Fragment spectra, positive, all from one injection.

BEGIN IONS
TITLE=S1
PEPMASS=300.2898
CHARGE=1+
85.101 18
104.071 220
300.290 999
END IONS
Fragments: 104.071 C4H10NO2+, 85.101 C6H13+. The ion is C18H38NO2+. Likely class: Carboxylic acids and derivatives. It comes off at 579 s.

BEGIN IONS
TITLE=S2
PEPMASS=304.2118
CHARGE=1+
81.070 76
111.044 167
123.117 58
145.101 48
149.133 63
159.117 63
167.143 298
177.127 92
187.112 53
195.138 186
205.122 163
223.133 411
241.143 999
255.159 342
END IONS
The ion is C15H30NO5+. It comes off at 576 s.

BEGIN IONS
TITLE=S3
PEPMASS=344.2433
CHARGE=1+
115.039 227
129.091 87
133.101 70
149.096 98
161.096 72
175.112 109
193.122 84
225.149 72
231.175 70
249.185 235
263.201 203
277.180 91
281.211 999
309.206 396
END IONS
Main product ions: 309.206 C18H29O4+, 281.211 C17H29O3+, 249.185 C16H25O2+. The ion is C18H34NO5+. It comes off at 580 s.

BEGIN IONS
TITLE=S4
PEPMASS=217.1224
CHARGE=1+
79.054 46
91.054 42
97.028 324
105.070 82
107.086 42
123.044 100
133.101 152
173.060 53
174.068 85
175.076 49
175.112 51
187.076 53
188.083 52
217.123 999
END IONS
Assigned ions: 133.101 C10H13+, 123.044 C7H7O2+, 105.070 C8H9+, 97.028 C5H5O2+. The ion is C14H17O2+. It comes off at 576 s.

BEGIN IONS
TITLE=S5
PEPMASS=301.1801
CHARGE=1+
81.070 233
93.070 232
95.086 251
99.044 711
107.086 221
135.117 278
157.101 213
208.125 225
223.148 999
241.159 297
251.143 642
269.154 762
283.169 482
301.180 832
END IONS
Assigned ions: 269.154 C18H21O2+, 251.143 C18H19O+, 223.148 C17H19+, 99.044 C5H7O2+. The ion is C19H25O3+. It comes off at 567 s.

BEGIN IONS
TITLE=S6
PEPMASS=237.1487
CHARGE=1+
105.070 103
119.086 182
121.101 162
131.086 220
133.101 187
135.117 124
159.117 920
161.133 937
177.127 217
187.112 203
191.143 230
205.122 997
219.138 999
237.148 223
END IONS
Fragments: 219.138 C14H19O2+, 205.122 C13H17O2+, 177.127 C12H17O+, 161.133 C12H17+, 159.117 C12H15+, 131.086 C10H11+. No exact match. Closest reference: Methyl jasmonate, CCC=CCC1C(=O)CCC1CC(=O)OC ([M+H]+ 225.1485), shifted by +12.0000 (+C). That gives C14H20O3 ([M+H]+). The link is tentative. It comes off at 564 s.

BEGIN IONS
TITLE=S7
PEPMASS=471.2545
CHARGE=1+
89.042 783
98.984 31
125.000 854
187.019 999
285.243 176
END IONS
Unknown. It comes off at 564 s.

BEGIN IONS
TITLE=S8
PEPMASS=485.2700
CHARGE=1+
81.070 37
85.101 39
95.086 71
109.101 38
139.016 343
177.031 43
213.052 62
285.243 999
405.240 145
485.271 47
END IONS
No annotation. It comes off at 570 s.

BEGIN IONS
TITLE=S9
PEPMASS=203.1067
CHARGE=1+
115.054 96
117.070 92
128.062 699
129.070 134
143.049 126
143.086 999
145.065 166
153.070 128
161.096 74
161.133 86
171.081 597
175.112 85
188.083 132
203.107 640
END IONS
Assigned ions: 171.081 C12H11O+, 145.065 C10H9O+, 143.086 C11H11+. The ion is C13H15O2+. It comes off at 564 s.

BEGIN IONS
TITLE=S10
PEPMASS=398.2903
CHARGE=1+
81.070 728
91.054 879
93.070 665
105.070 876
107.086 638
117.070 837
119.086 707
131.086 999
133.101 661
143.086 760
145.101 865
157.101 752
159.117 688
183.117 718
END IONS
Peaks explained: 131.086 C10H11+, 105.070 C8H9+, 91.054 C7H7+. The ion is C22H40NO5+. It comes off at 579 s.

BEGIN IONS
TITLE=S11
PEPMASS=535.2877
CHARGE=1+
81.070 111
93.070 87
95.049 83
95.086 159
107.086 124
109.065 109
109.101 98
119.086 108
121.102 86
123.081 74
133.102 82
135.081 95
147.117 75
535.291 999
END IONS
Ion C27H44NaO9+, likely [M+Na]+ of C27H44O9; structure open. This ion alone may not settle the call. It comes off at 583 s.

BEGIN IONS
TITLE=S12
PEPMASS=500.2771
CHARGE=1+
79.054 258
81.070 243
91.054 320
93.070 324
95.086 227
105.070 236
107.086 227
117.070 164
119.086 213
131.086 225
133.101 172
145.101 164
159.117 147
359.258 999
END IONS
Assigned ions: 359.258 C23H35O3+, 105.070 C8H9+, 93.070 C7H9+, 91.054 C7H7+, 81.070 C6H9+, 79.054 C6H7+. lysophosphatidylethanolamine; LPE 20:5; C25H42NO7P; [M+H]+. It comes off at 571 s.

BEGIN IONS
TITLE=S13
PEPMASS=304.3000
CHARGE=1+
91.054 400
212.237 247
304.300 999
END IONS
Assigned ions: 212.237 C14H30N+, 91.054 C7H7+. The ion is C21H38N+. Likely class: Benzene and substituted derivatives. It comes off at 586 s.

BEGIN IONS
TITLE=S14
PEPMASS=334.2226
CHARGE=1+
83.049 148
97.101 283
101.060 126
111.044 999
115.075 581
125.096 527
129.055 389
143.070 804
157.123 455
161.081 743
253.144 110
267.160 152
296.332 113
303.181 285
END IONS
Peaks explained: 161.081 C7H13O4+, 143.070 C7H11O3+, 115.075 C6H11O2+, 111.044 C6H7O2+. Ion C16H32NO6+, likely [M+NH4]+ of C16H28O6; structure open. Likely class: Fatty Acyls. It comes off at 590 s.

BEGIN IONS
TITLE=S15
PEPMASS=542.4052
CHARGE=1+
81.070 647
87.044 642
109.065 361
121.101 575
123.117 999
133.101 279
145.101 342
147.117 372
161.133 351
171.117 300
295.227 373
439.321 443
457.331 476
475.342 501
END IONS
Fragment formulas: 123.117 C9H15+, 121.101 C9H13+, 87.044 C4H7O2+, 81.070 C6H9+. Ion C30H56NO7+, likely [M+NH4]+ of C30H52O7; structure open. It comes off at 569 s.
Candidates for C30H52O7 [M+NH4]+, with the chance of each: Cubensic acid, CCC(C)CC(C=C(C)C(O)C(C)C=CC(O)C(C)C=CC(O)C(C)C=C(C)C(O)C(C)C(=O)O)CO: 0.13 | none of these: 0.87

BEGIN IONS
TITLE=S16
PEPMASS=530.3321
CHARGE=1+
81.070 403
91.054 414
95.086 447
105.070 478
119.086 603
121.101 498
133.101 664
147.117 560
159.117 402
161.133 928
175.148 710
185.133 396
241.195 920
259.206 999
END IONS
Level 3: related to the [M+NH4]+ ion of a known compound, C=C1C(OC2OC(CO)C(O)C(O)C2O)CC2C(C)(C)C(O)CCC2(C)C1CCC(C)=CCO, with +CO (+27.9949 Da). Ion C27H48NO9+, neutral C27H44O9. The formula is firmer than the structure. It comes off at 583 s.

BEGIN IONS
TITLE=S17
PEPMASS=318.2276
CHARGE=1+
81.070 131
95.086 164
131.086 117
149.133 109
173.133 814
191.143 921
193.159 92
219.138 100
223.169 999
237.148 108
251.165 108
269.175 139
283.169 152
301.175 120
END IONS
Peaks explained: 223.169 C14H23O2+, 191.143 C13H19O+, 173.133 C13H17+, 95.086 C7H11+. Ion C16H32NO5+, likely [M+NH4]+ of C16H28O5; structure open. It comes off at 578 s.

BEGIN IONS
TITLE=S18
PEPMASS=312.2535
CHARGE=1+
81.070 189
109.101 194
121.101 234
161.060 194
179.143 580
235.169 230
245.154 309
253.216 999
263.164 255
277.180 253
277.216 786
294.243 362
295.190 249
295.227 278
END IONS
Fragment formulas: 277.216 C18H29O2+, 253.216 C16H29O2+, 179.143 C12H19O+. The ion is C18H34NO3+. It comes off at 575 s.

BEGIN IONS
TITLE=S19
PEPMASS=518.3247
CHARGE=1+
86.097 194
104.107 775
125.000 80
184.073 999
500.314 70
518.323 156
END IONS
Fragment formulas: 500.314 C26H47NO6P+, 184.073 C5H15NO4P+, 125.000 C2H6O4P+, 104.107 C5H14NO+, 86.097 C5H12N+. Lipid: LPC 18:3 (C26H48NO7P, [M+H]+). It comes off at 574 s.

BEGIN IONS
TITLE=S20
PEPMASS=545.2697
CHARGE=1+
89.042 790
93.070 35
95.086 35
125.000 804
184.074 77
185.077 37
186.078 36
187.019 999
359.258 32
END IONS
No annotation. It comes off at 573 s.

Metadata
Source given for the study: Ocean Environmental Samples
Mass spectrometer: Q Exactive
Method: Q Exactive LC-MS
Title: 220420 PlumesBlooms EnvMetabOrbi
Tags: Ocean
